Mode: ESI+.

Scan(id="S1", precursor_mz=205.1225, precursor_charge="1+", Mz=np.array([95.0496, 107.0860, 119.0858, 131.0858, 135.1169, 145.1013, 159.1169, 163.1119, 187.1117, 205.1224]), rel_int=np.array([512, 1213, 923, 654, 537, 844, 2442, 787, 1138, 9999]), assignment=["C6H7O+ loss of C7H10O", "C8H11+ loss of C5H6O2", "C9H11+ loss of C4H6O2", "C10H11+ loss of C3H6O2", "C10H15+ loss of C3H2O2", "C11H13+ loss of C2H4O2", "C12H15+ loss of CH2O2", "C11H15O+ loss of C2H2O", "C13H15O+ loss of H2O", "C13H17O2+ (precursor)"])
-> Composition C13H17O2+; not identified further. Estimated probability 1.00. Eluted at 9.3 min.

Scan(id="S2", precursor_mz=347.1856, precursor_charge="1+", Mz=np.array([227.1073, 241.1223, 241.1590, 255.1383, 269.1541, 287.1287, 287.1649, 315.1593, 329.1747, 347.1858]), rel_int=np.array([4475, 5009, 3994, 4091, 5122, 4218, 5239, 5742, 4543, 9999]), assignment=["C15H15O2+ loss of C5H12O3", "C16H17O2+ loss of C4H10O3", "C17H21O+ loss of C3H6O4", "C17H19O2+ loss of C3H8O3", "C18H21O2+ loss of C2H6O3", "C17H19O4+ loss of C3H8O", "C18H23O3+ loss of C2H4O2", "C19H23O4+ loss of CH4O", "C20H25O4+ loss of H2O", "C20H27O5+ (precursor)"])
-> Composition C20H27O5+; not identified further. Estimated probability 1.00. Eluted at 9.4 min.

Scan(id="S3", precursor_mz=412.2332, precursor_charge="1+", Mz=np.array([285.1491, 303.1224, 303.1594, 317.1751, 335.1481, 335.1858, 345.1702, 363.1423, 363.1809, 377.1959]), rel_int=np.array([6689, 5527, 5561, 6874, 5034, 4934, 8764, 6811, 9999, 5668]), assignment=["C18H21O3+ loss of C3H13NO4", "", "C18H23O4+ loss of C3H11NO3", "C19H25O4+ loss of C2H9NO3", "", "C19H27O5+ loss of C2H7NO2", "C20H25O5+ loss of CH9NO2", "", "C20H27O6+ loss of CH7NO", "C21H29O6+ loss of H2O + NH3"])
-> Ion C21H34NO7+, likely [M+NH4]+ of C21H30O7; structure open. Estimated probability 0.97. Eluted at 9.4 min.

Scan(id="S4", precursor_mz=361.2012, precursor_charge="1+", Mz=np.array([191.0704, 227.1067, 241.1224, 269.1539, 283.1695, 301.1434, 301.1798, 329.1378, 329.1754, 361.2016]), rel_int=np.array([9999, 2066, 2339, 2110, 2457, 2541, 2193, 2059, 2810, 3554]), assignment=["C11H11O3+ loss of C10H18O2", "C15H15O2+ loss of C6H14O3", "C16H17O2+ loss of C5H12O3", "C18H21O2+ loss of C3H8O3", "C19H23O2+ loss of C2H6O3", "C18H21O4+ loss of C3H8O", "C19H25O3+ loss of C2H4O2", "", "C20H25O4+ loss of CH4O", "C21H29O5+ (precursor)"])
-> Composition C21H29O5+; not identified further. Estimated probability 1.00. Eluted at 9.4 min.

Scan(id="S5", precursor_mz=428.2285, precursor_charge="1+", Mz=np.array([102.0013, 214.1262, 215.1295, 241.1228, 301.1437, 319.1543, 333.1702, 347.1492, 361.1647, 379.1753]), rel_int=np.array([7021, 9330, 8534, 5580, 7045, 7631, 5434, 6498, 6723, 9999]), assignment=["", "", "C11H19O4+", "", "C18H21O4+ loss of C3H13NO4", "C18H23O5+ loss of C3H11NO3", "C19H25O5+ loss of C2H9NO3", "C19H23O6+ loss of C2H11NO2", "C20H25O6+ loss of CH9NO2", "C20H27O7+ loss of CH7NO"])
-> Ion C21H34NO8+, likely [M+NH4]+ of C21H30O8; structure open. Estimated probability 0.93. Eluted at 9.4 min.

Scan(id="S6", precursor_mz=347.1855, precursor_charge="1+", Mz=np.array([129.0184, 139.0026, 157.0131, 185.0811, 227.1429, 255.1386, 269.1539, 287.1642, 315.1592, 347.1853]), rel_int=np.array([9999, 960, 1167, 2468, 1070, 1009, 1081, 1102, 1123, 1935]), assignment=["C5H5O4+", "", "C6H5O5+ loss of C14H22", "C9H13O4+ loss of C11H14O", "", "C17H19O2+ loss of C3H8O3", "C18H21O2+ loss of C2H6O3", "C18H23O3+ loss of C2H4O2", "C19H23O4+ loss of CH4O", "C20H27O5+ (precursor)"])
-> Composition C20H27O5+; not identified further. Estimated probability 0.99. Eluted at 9.5 min.

Scan(id="S7", precursor_mz=454.2437, precursor_charge="1+", Mz=np.array([299.1646, 313.1433, 327.1589, 345.1698, 359.1864, 373.1646, 377.1984, 387.1794, 405.1925, 419.2070]), rel_int=np.array([4406, 4008, 5873, 5927, 4829, 5029, 4213, 6157, 9999, 4174]), assignment=["", "", "", "C20H25O5+ loss of C3H11NO3", "C21H27O5+ loss of C2H9NO3", "C21H25O6+ loss of C2H11NO2", "C21H29O6+ loss of C2H7NO2", "", "C22H29O7+ loss of CH7NO", "C23H31O7+ loss of H2O + NH3"])
-> Ion C23H36NO8+, likely [M+NH4]+ of C23H32O8; structure open. Estimated probability 0.97. Eluted at 9.6 min.

Scan(id="S8", precursor_mz=251.1642, precursor_charge="1+", Mz=np.array([119.0857, 131.0856, 133.1013, 145.1012, 147.1168, 158.1090, 173.1325, 191.1431, 219.1379, 251.1640]), rel_int=np.array([308, 933, 146, 1181, 188, 174, 5141, 861, 9999, 339]), assignment=["", "C10H11+ loss of C5H12O3", "", "C11H13+ loss of C4H10O3", "", "", "C13H17+ loss of C2H6O3", "C13H19O+ loss of C2H4O2", "C14H19O2+ loss of CH4O", "C15H23O3+ (precursor)"])
-> Composition C15H23O3+; not identified further. Estimated probability 1.00. Eluted at 9.6 min.

Scan(id="S9", precursor_mz=440.2283, precursor_charge="1+", Mz=np.array([271.1332, 285.1490, 299.1281, 313.1438, 331.1540, 345.1698, 359.1486, 363.1805, 373.1622, 391.1750]), rel_int=np.array([5371, 4792, 5864, 5292, 8149, 5229, 6450, 4587, 4973, 9999]), assignment=["", "", "", "C19H21O4+ loss of C3H13NO4", "C19H23O5+ loss of C3H11NO3", "C20H25O5+ loss of C2H9NO3", "", "C20H27O6+ loss of C2H7NO2", "", "C21H27O7+ loss of CH7NO"])
-> Ion C22H34NO8+, likely [M+NH4]+ of C22H30O8; structure open. Estimated probability 0.96. Eluted at 9.6 min.

Scan(id="S10", precursor_mz=347.1852, precursor_charge="1+", Mz=np.array([213.1273, 227.1432, 241.1225, 255.1379, 269.1540, 287.1283, 287.1647, 301.1803, 315.1595, 347.1853]), rel_int=np.array([4050, 4316, 4028, 5073, 5190, 3818, 6103, 4099, 9999, 7968]), assignment=["C15H17O+ loss of C5H10O4", "C16H19O+ loss of C4H8O4", "C16H17O2+ loss of C4H10O3", "C17H19O2+ loss of C3H8O3", "C18H21O2+ loss of C2H6O3", "C17H19O4+ loss of C3H8O", "C18H23O3+ loss of C2H4O2", "C19H25O3+ loss of CH2O2", "C19H23O4+ loss of CH4O", "C20H27O5+ (precursor)"])
-> Composition C20H27O5+; not identified further. Estimated probability 1.00. Eluted at 9.6 min.

Scan(id="S11", precursor_mz=389.1963, precursor_charge="1+", Mz=np.array([145.1013, 213.1271, 241.1227, 269.1535, 279.1380, 297.1488, 311.1641, 329.1753, 357.1700, 389.1950]), rel_int=np.array([2995, 2780, 2732, 4179, 2890, 3994, 3999, 3310, 4516, 9999]), assignment=["C11H13+", "", "C16H17O2+ loss of C6H12O4", "C18H21O2+ loss of C4H8O4", "C19H19O2+ loss of C3H10O4", "C19H21O3+ loss of C3H8O3", "C20H23O3+ loss of C2H6O3", "C20H25O4+ loss of C2H4O2", "C21H25O5+ loss of CH4O", "C22H29O6+ (precursor)"])
-> Composition C22H29O6+; not identified further. Estimated probability 1.00. Eluted at 9.7 min.

Scan(id="S12", precursor_mz=394.2222, precursor_charge="1+", Mz=np.array([257.1538, 285.1490, 299.1646, 317.1384, 317.1755, 327.1595, 331.1909, 345.1702, 359.1853, 377.1966]), rel_int=np.array([4067, 5322, 7880, 7460, 5932, 5019, 4328, 9999, 4577, 6445]), assignment=["C17H21O2+ loss of C4H11NO4", "C18H21O3+ loss of C3H11NO3", "C19H23O3+ loss of C2H9NO3", "C18H21O5+ loss of C3H11NO", "C19H25O4+ loss of C2H7NO2", "C20H23O4+ loss of CH9NO2", "C20H27O4+ loss of CH5NO2", "C20H25O5+ loss of CH7NO", "C21H27O5+ loss of H2O + NH3", "C21H29O6+ loss of NH3"])
-> Ion C21H32NO6+, likely [M+NH4]+ of C21H28O6; structure open. Estimated probability 0.97. Eluted at 9.7 min.

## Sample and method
Source given for the study: environmental samples
Mass spectrometer: Q Exactive
Preparation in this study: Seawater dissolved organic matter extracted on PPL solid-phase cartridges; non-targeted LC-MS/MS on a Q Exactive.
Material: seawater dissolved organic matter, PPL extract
Extract: PPL solid-phase extraction
Setting: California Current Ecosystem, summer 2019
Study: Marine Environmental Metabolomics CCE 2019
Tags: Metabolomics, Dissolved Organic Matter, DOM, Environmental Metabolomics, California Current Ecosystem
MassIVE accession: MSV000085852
